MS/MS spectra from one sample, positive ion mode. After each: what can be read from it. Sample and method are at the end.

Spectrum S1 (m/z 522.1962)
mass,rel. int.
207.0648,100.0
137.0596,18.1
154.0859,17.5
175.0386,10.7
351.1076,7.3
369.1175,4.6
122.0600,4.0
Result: Ion C25H32NO11+, likely [M+H]+ of C25H31NO11; structure open. Confidence 0.98. It comes off at 4.1 min.
Ranked candidates for C25H31NO11 [M+H]+: COc1cc(C=CC(=O)OCC2OC(Oc3cc(CCN)ccc3O)C(O)C(O)C2O)cc(OC)c1O (in silico): 13% | not listed: 87%
Peaks: 369.1175 C17H21O9+ (C8H11NO2 lost) | 351.1076 C17H19O8+ (C8H13NO3 lost) | 207.0648 C11H11O4+ | 175.0386 C10H7O3+ | 154.0859 C8H12NO2+ | 137.0596 C8H9O2+

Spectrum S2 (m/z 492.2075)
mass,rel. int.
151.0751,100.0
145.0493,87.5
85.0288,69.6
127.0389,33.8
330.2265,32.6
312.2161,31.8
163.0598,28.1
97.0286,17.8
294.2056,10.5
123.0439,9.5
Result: The ion is C21H34NO12+. Class: Organooxygen compounds. Confidence 1.00. It comes off at 4.1 min.
Peaks: 330.2265 C17H32NO5+ (C4H2O7 lost) | 312.2161 C17H30NO4+ (C4H4O8 lost) | 294.2056 C17H28NO3+ (C4H6O9 lost) | 163.0598 C6H11O5+ | 151.0751 C9H11O2+ | 145.0493 C6H9O4+ | 123.0439 C7H7O2+ | 97.0286 C5H5O2+ | 85.0288 C4H5O2+

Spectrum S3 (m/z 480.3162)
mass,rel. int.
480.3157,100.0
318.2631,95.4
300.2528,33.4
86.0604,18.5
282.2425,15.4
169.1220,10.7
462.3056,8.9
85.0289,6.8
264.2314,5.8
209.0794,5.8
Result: The ion is C23H46NO9+. Class: Fatty Acyls. Confidence 0.97. It comes off at 4.1 min.
Peaks: 480.3157 precursor | 462.3056 C23H44NO8+ (H2O lost) | 318.2631 C17H36NO4+ (C6H10O5 lost) | 300.2528 C17H34NO3+ (C6H12O6 lost) | 282.2425 C17H32NO2+ (C6H14O7 lost) | 169.1220 C10H17O2+ | 86.0604 C4H8NO+ | 85.0289 C4H5O2+

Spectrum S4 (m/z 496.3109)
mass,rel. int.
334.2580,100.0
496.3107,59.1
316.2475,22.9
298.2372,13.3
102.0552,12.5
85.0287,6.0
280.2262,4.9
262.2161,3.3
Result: The ion is C23H46NO10+. Class: Fatty Acyls. Confidence 1.00. It comes off at 4.1 min.
Peaks: 496.3107 precursor | 334.2580 C17H36NO5+ (C6H10O5 lost) | 316.2475 C17H34NO4+ (C6H12O6 lost) | 298.2372 C17H32NO3+ (C6H14O7 lost) | 102.0552 C4H8NO2+ | 85.0287 C4H5O2+

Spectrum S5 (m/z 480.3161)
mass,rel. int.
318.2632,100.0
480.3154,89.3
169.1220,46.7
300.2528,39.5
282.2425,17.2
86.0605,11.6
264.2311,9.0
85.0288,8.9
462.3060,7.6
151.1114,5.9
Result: The ion is C23H46NO9+. Class: Fatty Acyls. Confidence 0.97. It comes off at 4.1 min.
Peaks: 480.3154 precursor | 462.3060 C23H44NO8+ (H2O lost) | 318.2632 C17H36NO4+ (C6H10O5 lost) | 300.2528 C17H34NO3+ (C6H12O6 lost) | 282.2425 C17H32NO2+ (C6H14O7 lost) | 169.1220 C10H17O2+ | 151.1114 C10H15O+ | 86.0605 C4H8NO+ | 85.0288 C4H5O2+

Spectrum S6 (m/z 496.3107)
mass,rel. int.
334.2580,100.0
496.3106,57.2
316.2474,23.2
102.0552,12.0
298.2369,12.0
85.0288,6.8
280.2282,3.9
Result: Ion C23H46NO10+, likely [M+H]+ of C23H45NO10; structure open. Confidence 0.99. It comes off at 4.1 min.
Peaks: 496.3106 precursor | 334.2580 C17H36NO5+ (C6H10O5 lost) | 316.2474 C17H34NO4+ (C6H12O6 lost) | 298.2369 C17H32NO3+ (C6H14O7 lost) | 102.0552 C4H8NO2+ | 85.0288 C4H5O2+

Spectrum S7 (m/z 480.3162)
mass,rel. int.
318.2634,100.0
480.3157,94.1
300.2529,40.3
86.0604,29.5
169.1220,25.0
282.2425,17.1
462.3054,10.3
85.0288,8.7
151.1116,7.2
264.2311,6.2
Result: The ion is C23H46NO9+. Confidence 0.97. It comes off at 4.1 min.
Peaks: 480.3157 precursor | 462.3054 C23H44NO8+ (H2O lost) | 318.2634 C17H36NO4+ (C6H10O5 lost) | 300.2529 C17H34NO3+ (C6H12O6 lost) | 282.2425 C17H32NO2+ (C6H14O7 lost) | 169.1220 C10H17O2+ | 151.1116 C10H15O+ | 86.0604 C4H8NO+ | 85.0288 C4H5O2+

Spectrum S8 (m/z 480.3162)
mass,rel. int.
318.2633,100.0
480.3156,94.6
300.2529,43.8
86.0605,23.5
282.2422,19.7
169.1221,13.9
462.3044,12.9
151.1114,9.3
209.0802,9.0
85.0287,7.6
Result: The ion is C23H46NO9+. Class: Fatty Acyls. Confidence 0.97. It comes off at 4.1 min.
Peaks: 480.3156 precursor | 462.3044 C23H44NO8+ (H2O lost) | 318.2633 C17H36NO4+ (C6H10O5 lost) | 300.2529 C17H34NO3+ (C6H12O6 lost) | 282.2422 C17H32NO2+ (C6H14O7 lost) | 209.0802 C11H13O4+ | 169.1221 C10H17O2+ | 151.1114 C10H15O+ | 86.0605 C4H8NO+ | 85.0287 C4H5O2+

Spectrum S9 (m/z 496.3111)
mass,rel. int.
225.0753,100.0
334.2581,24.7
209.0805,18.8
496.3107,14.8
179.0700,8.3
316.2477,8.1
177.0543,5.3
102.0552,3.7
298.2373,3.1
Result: Ion C23H46NO10+, likely [M+H]+ of C23H45NO10; structure open. Class: Fatty Acyls. Confidence 0.94. It comes off at 4.1 min.
Peaks: 496.3107 precursor | 334.2581 C17H36NO5+ (C6H10O5 lost) | 316.2477 C17H34NO4+ (C6H12O6 lost) | 225.0753 C11H13O5+ | 209.0805 C11H13O4+ | 179.0700 C10H11O3+ | 177.0543 C10H9O3+

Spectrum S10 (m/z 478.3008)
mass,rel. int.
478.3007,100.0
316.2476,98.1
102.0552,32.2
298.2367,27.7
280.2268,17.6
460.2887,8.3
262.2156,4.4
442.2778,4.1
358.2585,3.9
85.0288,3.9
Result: Ion formula probably C23H44NO9+. Confidence 0.90. It comes off at 4.2 min.
Peaks: 478.3007 precursor | 460.2887 C23H42NO8+ (H2O lost) | 442.2778 C23H40NO7+ (2 H2O lost) | 316.2476 C17H34NO4+ (C6H10O5 lost) | 298.2367 C17H32NO3+ (C6H12O6 lost) | 280.2268 C17H30NO2+ (C6H14O7 lost) | 262.2156 C17H28NO+ | 102.0552 C4H8NO2+

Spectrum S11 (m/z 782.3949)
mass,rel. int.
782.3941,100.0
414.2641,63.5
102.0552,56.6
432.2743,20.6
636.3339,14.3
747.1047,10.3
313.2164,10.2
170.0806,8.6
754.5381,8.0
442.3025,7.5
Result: Not annotated. It comes off at 4.2 min.

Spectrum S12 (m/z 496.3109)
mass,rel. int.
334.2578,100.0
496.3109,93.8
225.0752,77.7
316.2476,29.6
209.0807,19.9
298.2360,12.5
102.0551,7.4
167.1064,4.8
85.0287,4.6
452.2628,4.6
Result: Ion C23H46NO10+, likely [M+H]+ of C23H45NO10; structure open. Class: Fatty Acyls. Confidence 0.98. It comes off at 4.2 min.
Peaks: 496.3109 precursor | 334.2578 C17H36NO5+ (C6H10O5 lost) | 316.2476 C17H34NO4+ (C6H12O6 lost) | 225.0752 C11H13O5+ | 209.0807 C11H13O4+ | 167.1064 C10H15O2+ | 102.0551 C4H8NO2+ | 85.0287 C4H5O2+

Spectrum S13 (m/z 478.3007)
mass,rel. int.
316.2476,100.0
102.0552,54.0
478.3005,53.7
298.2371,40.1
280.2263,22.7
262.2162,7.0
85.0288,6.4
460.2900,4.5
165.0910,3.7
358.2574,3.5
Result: Ion formula probably C23H44NO9+. Confidence 0.90. It comes off at 4.2 min.
Peaks: 478.3005 precursor | 460.2900 C23H42NO8+ (H2O lost) | 316.2476 C17H34NO4+ (C6H10O5 lost) | 298.2371 C17H32NO3+ (C6H12O6 lost) | 280.2263 C17H30NO2+ (C6H14O7 lost) | 262.2162 C17H28NO+ | 102.0552 C4H8NO2+ | 85.0288 C4H5O2+

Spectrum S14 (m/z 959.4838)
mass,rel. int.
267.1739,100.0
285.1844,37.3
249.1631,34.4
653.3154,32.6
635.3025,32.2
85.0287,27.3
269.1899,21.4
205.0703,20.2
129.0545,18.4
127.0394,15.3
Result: Ion C47H75O20+, likely [M+H]+ of C47H74O20; structure open. Class: Steroids and steroid derivatives. Confidence 0.91. It comes off at 4.2 min.
Peaks: 653.3154 C33H49O13+ | 285.1844 C19H25O2+ | 269.1899 C19H25O+ | 267.1739 C19H23O+ | 249.1631 C19H21+ | 205.0703 C8H13O6+ | 129.0545 C6H9O3+ | 85.0287 C4H5O2+

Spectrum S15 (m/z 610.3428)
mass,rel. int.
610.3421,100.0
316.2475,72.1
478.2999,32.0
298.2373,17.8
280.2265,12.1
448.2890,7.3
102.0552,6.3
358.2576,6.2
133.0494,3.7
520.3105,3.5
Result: Formula only (level 4): ion C28H52NO13+; adduct uncertain. It comes off at 4.2 min.
Peaks: 610.3421 precursor | 520.3105 C25H46NO10+ (C3H6O3 lost) | 478.2999 C23H44NO9+ (C5H8O4 lost) | 448.2890 C22H42NO8+ (C6H10O5 lost) | 358.2576 C19H36NO5+ | 316.2475 C17H34NO4+ | 298.2373 C17H32NO3+ | 280.2265 C17H30NO2+ | 133.0494 C5H9O4+ | 102.0552 C4H8NO2+

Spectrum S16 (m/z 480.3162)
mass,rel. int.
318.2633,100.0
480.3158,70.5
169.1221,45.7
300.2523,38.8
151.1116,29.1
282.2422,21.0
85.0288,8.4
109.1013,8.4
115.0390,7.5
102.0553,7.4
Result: The ion is C23H46NO9+. Class: Fatty Acyls. Confidence 0.97. It comes off at 4.2 min.
Peaks: 480.3158 precursor | 318.2633 C17H36NO4+ (C6H10O5 lost) | 300.2523 C17H34NO3+ (C6H12O6 lost) | 282.2422 C17H32NO2+ (C6H14O7 lost) | 169.1221 C10H17O2+ | 151.1116 C10H15O+ | 115.0390 C5H7O3+ | 109.1013 C8H13+ | 102.0553 C4H8NO2+ | 85.0288 C4H5O2+

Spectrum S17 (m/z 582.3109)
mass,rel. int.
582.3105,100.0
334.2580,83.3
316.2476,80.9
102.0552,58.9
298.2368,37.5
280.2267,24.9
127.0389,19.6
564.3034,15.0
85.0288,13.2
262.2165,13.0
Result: Ion formula probably C26H48NO13+. Confidence 0.51. It comes off at 4.2 min.
Peaks: 582.3105 precursor | 334.2580 C17H36NO5+ | 316.2476 C17H34NO4+ | 298.2368 C17H32NO3+ | 280.2267 C17H30NO2+ | 262.2165 C17H28NO+ | 102.0552 C4H8NO2+ | 85.0288 C4H5O2+

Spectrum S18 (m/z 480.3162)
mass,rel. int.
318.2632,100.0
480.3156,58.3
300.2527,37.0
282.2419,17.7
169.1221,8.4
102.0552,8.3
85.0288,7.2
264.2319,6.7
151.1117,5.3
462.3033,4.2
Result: The ion is C23H46NO9+. Confidence 0.97. It comes off at 4.2 min.
Peaks: 480.3156 precursor | 318.2632 C17H36NO4+ (C6H10O5 lost) | 300.2527 C17H34NO3+ (C6H12O6 lost) | 282.2419 C17H32NO2+ (C6H14O7 lost) | 169.1221 C10H17O2+ | 151.1117 C10H15O+ | 102.0552 C4H8NO2+ | 85.0288 C4H5O2+

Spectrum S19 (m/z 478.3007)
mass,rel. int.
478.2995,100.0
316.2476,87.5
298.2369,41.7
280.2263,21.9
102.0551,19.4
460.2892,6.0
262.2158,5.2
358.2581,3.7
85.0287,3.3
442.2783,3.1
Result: Ion formula probably C23H44NO9+. Confidence 0.90. It comes off at 4.2 min.
Peaks: 478.2995 precursor | 460.2892 C23H42NO8+ (H2O lost) | 358.2581 C19H36NO5+ (C4H8O4 lost) | 316.2476 C17H34NO4+ (C6H10O5 lost) | 298.2369 C17H32NO3+ (C6H12O6 lost) | 280.2263 C17H30NO2+ (C6H14O7 lost) | 262.2158 C17H28NO+ | 102.0551 C4H8NO2+

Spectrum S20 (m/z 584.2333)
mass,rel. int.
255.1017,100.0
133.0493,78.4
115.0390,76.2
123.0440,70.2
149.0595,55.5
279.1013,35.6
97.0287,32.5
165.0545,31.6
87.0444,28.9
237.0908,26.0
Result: Ion C27H38NO13+, likely [M+NH4]+ of C27H34O13; structure open. Confidence 0.99. It comes off at 4.2 min.
Peaks: 279.1013 C18H15O3+ | 255.1017 C16H15O3+ | 237.0908 C16H13O2+ | 165.0545 C9H9O3+ | 149.0595 C9H9O2+ | 133.0493 C5H9O4+ | 123.0440 C7H7O2+ | 115.0390 C5H7O3+ | 97.0287 C5H5O2+ | 87.0444 C4H7O2+

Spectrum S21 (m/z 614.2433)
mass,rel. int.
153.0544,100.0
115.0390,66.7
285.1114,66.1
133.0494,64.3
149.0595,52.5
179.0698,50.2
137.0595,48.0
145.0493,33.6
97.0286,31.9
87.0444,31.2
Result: Ion C28H40NO14+, likely [M+NH4]+ of C28H36O14; structure open. Confidence 0.99. It comes off at 4.2 min.
Peaks: 285.1114 C17H17O4+ | 179.0698 C10H11O3+ | 153.0544 C8H9O3+ | 149.0595 C9H9O2+ | 145.0493 C6H9O4+ | 137.0595 C8H9O2+ | 133.0494 C5H9O4+ | 115.0390 C5H7O3+ | 97.0286 C5H5O2+ | 87.0444 C4H7O2+

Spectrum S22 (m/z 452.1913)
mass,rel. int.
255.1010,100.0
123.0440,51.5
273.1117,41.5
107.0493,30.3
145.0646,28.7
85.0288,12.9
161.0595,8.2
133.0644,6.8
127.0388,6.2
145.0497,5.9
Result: Ion C22H30NO9+, likely [M+NH4]+ of C22H26O9; structure open. Confidence 0.98. It comes off at 4.3 min.
Peaks: 273.1117 C16H17O4+ (C6H13NO5 lost) | 255.1010 C16H15O3+ (C6H15NO6 lost) | 161.0595 C10H9O2+ | 145.0646 C10H9O+ | 145.0497 C6H9O4+ | 133.0644 C9H9O+ | 123.0440 C7H7O2+ | 107.0493 C7H7O+ | 85.0288 C4H5O2+

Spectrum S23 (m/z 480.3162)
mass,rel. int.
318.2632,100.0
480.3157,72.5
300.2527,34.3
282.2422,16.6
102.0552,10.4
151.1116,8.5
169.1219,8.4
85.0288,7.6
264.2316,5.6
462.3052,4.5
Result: The ion is C23H46NO9+. Confidence 0.97. It comes off at 4.3 min.
Peaks: 480.3157 precursor | 462.3052 C23H44NO8+ (H2O lost) | 318.2632 C17H36NO4+ (C6H10O5 lost) | 300.2527 C17H34NO3+ (C6H12O6 lost) | 282.2422 C17H32NO2+ (C6H14O7 lost) | 169.1219 C10H17O2+ | 151.1116 C10H15O+ | 102.0552 C4H8NO2+ | 85.0288 C4H5O2+

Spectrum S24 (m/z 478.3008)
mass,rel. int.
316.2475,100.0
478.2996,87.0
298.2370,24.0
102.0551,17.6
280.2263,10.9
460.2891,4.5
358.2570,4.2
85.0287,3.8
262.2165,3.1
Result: Ion formula probably C23H44NO9+. Confidence 0.90. It comes off at 4.3 min.
Peaks: 478.2996 precursor | 460.2891 C23H42NO8+ (H2O lost) | 316.2475 C17H34NO4+ (C6H10O5 lost) | 298.2370 C17H32NO3+ (C6H12O6 lost) | 280.2263 C17H30NO2+ (C6H14O7 lost) | 102.0551 C4H8NO2+

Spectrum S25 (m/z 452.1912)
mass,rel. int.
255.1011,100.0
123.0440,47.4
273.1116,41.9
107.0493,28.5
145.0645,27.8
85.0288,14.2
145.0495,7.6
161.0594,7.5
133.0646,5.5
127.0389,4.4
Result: Ion C22H30NO9+, likely [M+NH4]+ of C22H26O9; structure open. Confidence 0.98. It comes off at 4.3 min.
Peaks: 273.1116 C16H17O4+ (C6H13NO5 lost) | 255.1011 C16H15O3+ (C6H15NO6 lost) | 161.0594 C10H9O2+ | 145.0645 C10H9O+ | 145.0495 C6H9O4+ | 133.0646 C9H9O+ | 123.0440 C7H7O2+ | 107.0493 C7H7O+ | 85.0288 C4H5O2+

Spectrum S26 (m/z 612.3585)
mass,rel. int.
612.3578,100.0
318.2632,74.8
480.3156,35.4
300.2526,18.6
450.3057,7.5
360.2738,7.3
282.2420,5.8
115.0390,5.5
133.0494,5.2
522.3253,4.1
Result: Ion formula probably C28H54NO13+. Confidence 0.83. It comes off at 4.3 min.
Peaks: 612.3578 precursor | 522.3253 C25H48NO10+ (C3H6O3 lost) | 480.3156 C23H46NO9+ (C5H8O4 lost) | 450.3057 C22H44NO8+ (C6H10O5 lost) | 360.2738 C19H38NO5+ | 318.2632 C17H36NO4+ | 300.2526 C17H34NO3+ | 282.2420 C17H32NO2+ | 133.0494 C5H9O4+ | 115.0390 C5H7O3+

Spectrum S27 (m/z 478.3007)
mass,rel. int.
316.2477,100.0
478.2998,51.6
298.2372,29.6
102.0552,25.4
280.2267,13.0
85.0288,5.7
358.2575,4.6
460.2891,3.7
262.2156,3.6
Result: Ion formula probably C23H44NO9+. Confidence 0.90. It comes off at 4.3 min.
Peaks: 478.2998 precursor | 358.2575 C19H36NO5+ (C4H8O4 lost) | 316.2477 C17H34NO4+ (C6H10O5 lost) | 298.2372 C17H32NO3+ (C6H12O6 lost) | 280.2267 C17H30NO2+ (C6H14O7 lost) | 102.0552 C4H8NO2+ | 85.0288 C4H5O2+

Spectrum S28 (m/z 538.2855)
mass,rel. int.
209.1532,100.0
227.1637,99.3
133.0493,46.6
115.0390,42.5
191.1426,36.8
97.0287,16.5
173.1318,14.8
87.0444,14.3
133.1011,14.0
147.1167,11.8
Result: Ion C24H44NO12+, likely [M+NH4]+ of C24H40O12; structure open. Confidence 0.96. It comes off at 4.3 min.
Peaks: 227.1637 C13H23O3+ | 209.1532 C13H21O2+ | 191.1426 C13H19O+ | 173.1318 C13H17+ | 147.1167 C11H15+ | 133.1011 C10H13+ | 133.0493 C5H9O4+ | 115.0390 C5H7O3+ | 97.0287 C5H5O2+ | 87.0444 C4H7O2+

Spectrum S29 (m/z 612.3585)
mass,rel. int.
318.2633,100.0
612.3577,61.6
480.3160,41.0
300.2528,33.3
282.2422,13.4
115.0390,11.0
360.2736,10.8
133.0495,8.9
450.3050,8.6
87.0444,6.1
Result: Ion formula probably C28H54NO13+. Confidence 0.83. It comes off at 4.3 min.
Peaks: 612.3577 precursor | 480.3160 C23H46NO9+ (C5H8O4 lost) | 450.3050 C22H44NO8+ (C6H10O5 lost) | 360.2736 C19H38NO5+ | 318.2633 C17H36NO4+ | 300.2528 C17H34NO3+ | 282.2422 C17H32NO2+ | 133.0495 C5H9O4+ | 115.0390 C5H7O3+ | 87.0444 C4H7O2+

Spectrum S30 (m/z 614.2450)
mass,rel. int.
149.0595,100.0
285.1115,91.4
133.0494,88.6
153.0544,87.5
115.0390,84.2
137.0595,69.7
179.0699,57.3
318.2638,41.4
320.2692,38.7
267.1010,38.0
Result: Ion C28H40NO14+, likely [M+NH4]+ of C28H36O14; structure open. Confidence 0.98. It comes off at 4.3 min.
Peaks: 285.1115 C17H17O4+ | 267.1010 C17H15O3+ | 179.0699 C10H11O3+ | 153.0544 C8H9O3+ | 149.0595 C9H9O2+ | 137.0595 C8H9O2+ | 133.0494 C5H9O4+ | 115.0390 C5H7O3+

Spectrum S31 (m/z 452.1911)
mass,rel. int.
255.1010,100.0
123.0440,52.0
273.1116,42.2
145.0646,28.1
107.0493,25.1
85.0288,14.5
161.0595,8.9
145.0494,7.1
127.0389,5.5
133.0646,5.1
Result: Ion C22H30NO9+, likely [M+NH4]+ of C22H26O9; structure open. Confidence 0.98. It comes off at 4.3 min.
Peaks: 273.1116 C16H17O4+ (C6H13NO5 lost) | 255.1010 C16H15O3+ (C6H15NO6 lost) | 161.0595 C10H9O2+ | 145.0646 C10H9O+ | 145.0494 C6H9O4+ | 133.0646 C9H9O+ | 123.0440 C7H7O2+ | 107.0493 C7H7O+ | 85.0288 C4H5O2+

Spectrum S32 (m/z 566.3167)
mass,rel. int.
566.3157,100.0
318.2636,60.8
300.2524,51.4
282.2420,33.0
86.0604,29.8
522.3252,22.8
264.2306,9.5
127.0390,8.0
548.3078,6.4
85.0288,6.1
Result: Ion C26H48NO12+, likely [M+H]+ of C26H47NO12; structure open. Confidence 0.93. It comes off at 4.3 min.
Peaks: 566.3157 precursor | 548.3078 C26H46NO11+ (H2O lost) | 522.3252 C25H48NO10+ (CO2 lost) | 318.2636 C17H36NO4+ | 300.2524 C17H34NO3+ | 282.2420 C17H32NO2+ | 86.0604 C4H8NO+ | 85.0288 C4H5O2+

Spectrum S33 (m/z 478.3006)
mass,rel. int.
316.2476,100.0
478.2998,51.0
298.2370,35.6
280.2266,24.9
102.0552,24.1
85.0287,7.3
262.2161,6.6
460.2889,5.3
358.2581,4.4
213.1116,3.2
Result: Ion formula probably C23H44NO9+. Confidence 0.90. It comes off at 4.3 min.
Peaks: 478.2998 precursor | 460.2889 C23H42NO8+ (H2O lost) | 358.2581 C19H36NO5+ (C4H8O4 lost) | 316.2476 C17H34NO4+ (C6H10O5 lost) | 298.2370 C17H32NO3+ (C6H12O6 lost) | 280.2266 C17H30NO2+ (C6H14O7 lost) | 262.2161 C17H28NO+ | 102.0552 C4H8NO2+ | 85.0287 C4H5O2+

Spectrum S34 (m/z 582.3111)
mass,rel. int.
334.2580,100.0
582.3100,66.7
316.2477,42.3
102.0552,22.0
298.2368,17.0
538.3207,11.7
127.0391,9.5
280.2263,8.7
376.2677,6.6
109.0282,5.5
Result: Ion formula probably C26H48NO13+. Confidence 0.51. It comes off at 4.3 min.
Peaks: 582.3100 precursor | 538.3207 C25H48NO11+ (CO2 lost) | 376.2677 C19H38NO6+ | 334.2580 C17H36NO5+ | 316.2477 C17H34NO4+ | 298.2368 C17H32NO3+ | 280.2263 C17H30NO2+ | 109.0282 C6H5O2+ | 102.0552 C4H8NO2+

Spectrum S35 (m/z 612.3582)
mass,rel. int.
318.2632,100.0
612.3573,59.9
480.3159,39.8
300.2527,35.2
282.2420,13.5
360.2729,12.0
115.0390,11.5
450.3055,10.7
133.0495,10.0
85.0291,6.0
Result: Ion formula probably C28H54NO13+. Confidence 0.83. It comes off at 4.3 min.
Peaks: 612.3573 precursor | 480.3159 C23H46NO9+ (C5H8O4 lost) | 450.3055 C22H44NO8+ (C6H10O5 lost) | 360.2729 C19H38NO5+ | 318.2632 C17H36NO4+ | 300.2527 C17H34NO3+ | 282.2420 C17H32NO2+ | 133.0495 C5H9O4+ | 115.0390 C5H7O3+ | 85.0291 C4H5O2+

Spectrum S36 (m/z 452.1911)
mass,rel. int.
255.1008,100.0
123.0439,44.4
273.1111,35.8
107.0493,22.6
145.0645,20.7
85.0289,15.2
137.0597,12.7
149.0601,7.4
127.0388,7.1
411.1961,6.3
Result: Ion C22H30NO9+, likely [M+NH4]+ of C22H26O9; structure open. Confidence 0.98. It comes off at 4.3 min.
Peaks: 273.1111 C16H17O4+ (C6H13NO5 lost) | 255.1008 C16H15O3+ (C6H15NO6 lost) | 149.0601 C9H9O2+ | 145.0645 C10H9O+ | 137.0597 C8H9O2+ | 123.0439 C7H7O2+ | 107.0493 C7H7O+ | 85.0289 C4H5O2+

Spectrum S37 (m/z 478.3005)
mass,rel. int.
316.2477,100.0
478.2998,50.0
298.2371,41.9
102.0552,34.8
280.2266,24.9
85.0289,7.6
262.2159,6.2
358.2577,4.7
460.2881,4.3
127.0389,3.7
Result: Ion formula probably C23H44NO9+. Confidence 0.90. It comes off at 4.3 min.
Peaks: 478.2998 precursor | 358.2577 C19H36NO5+ (C4H8O4 lost) | 316.2477 C17H34NO4+ (C6H10O5 lost) | 298.2371 C17H32NO3+ (C6H12O6 lost) | 280.2266 C17H30NO2+ (C6H14O7 lost) | 262.2159 C17H28NO+ | 102.0552 C4H8NO2+ | 85.0289 C4H5O2+

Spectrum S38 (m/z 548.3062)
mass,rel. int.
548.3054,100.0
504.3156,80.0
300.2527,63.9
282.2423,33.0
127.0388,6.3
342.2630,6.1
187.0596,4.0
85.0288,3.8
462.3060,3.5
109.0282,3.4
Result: The ion is C26H46NO11+. Confidence 0.94. It comes off at 4.3 min.
Peaks: 548.3054 precursor | 504.3156 C25H46NO9+ (CO2 lost) | 462.3060 C23H44NO8+ (C3H2O3 lost) | 342.2630 C19H36NO4+ | 300.2527 C17H34NO3+ | 282.2423 C17H32NO2+ | 187.0596 C8H11O5+ | 109.0282 C6H5O2+ | 85.0288 C4H5O2+

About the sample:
Organism or sample type: Ruscus aculeatus
MS platform: Orbitrap Fusion
Study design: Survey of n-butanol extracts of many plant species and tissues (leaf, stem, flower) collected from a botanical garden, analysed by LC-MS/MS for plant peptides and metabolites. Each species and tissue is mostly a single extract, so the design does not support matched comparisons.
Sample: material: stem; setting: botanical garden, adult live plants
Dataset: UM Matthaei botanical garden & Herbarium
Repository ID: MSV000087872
